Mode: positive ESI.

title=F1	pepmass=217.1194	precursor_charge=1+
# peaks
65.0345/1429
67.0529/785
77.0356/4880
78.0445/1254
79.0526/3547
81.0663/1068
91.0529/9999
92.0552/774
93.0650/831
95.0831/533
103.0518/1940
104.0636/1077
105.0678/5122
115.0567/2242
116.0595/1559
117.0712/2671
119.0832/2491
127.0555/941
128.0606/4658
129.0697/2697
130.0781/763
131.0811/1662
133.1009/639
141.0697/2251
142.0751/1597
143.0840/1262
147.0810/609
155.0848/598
Peaks explained: 147.0810 C10H11O+, 133.1009 C10H13+, 129.0697 C10H9+, 117.0712 C9H9+. Likely formula C12H18O2 ([M+Na]+, ion C12H18NaO2+). Estimated probability 0.92. Eluted at 4.9 min.

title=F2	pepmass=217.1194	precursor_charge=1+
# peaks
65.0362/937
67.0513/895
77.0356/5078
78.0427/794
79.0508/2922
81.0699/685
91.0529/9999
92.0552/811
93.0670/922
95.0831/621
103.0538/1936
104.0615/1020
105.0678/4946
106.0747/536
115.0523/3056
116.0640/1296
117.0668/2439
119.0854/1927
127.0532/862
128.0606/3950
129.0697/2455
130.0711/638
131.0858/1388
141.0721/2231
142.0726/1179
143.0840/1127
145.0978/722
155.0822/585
Likely formula C12H18O2 ([M+Na]+, ion C12H18NaO2+). Estimated probability 0.92. Eluted at 4.9 min.

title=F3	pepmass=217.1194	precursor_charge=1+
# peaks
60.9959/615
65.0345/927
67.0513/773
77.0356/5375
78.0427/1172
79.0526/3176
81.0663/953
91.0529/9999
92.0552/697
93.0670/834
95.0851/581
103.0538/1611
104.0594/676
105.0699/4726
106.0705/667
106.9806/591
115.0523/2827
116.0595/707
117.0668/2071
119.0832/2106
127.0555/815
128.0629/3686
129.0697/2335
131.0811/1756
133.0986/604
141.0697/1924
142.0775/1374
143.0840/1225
Assigned ions: 129.0697 C10H9+, 105.0699 C8H9+, 103.0538 C8H7+. Likely formula C12H18O2 ([M+Na]+, ion C12H18NaO2+). Estimated probability 0.92. Eluted at 4.5 min.

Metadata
Species: Tasmannia piperita
Mass spectrometer: Xevo G2 XS Tof
Preparation in this study: Plant extract analysed by UPLC-QTOF (Xevo G2 XS) in data-dependent acquisition mode.
Material: plant extract
Project: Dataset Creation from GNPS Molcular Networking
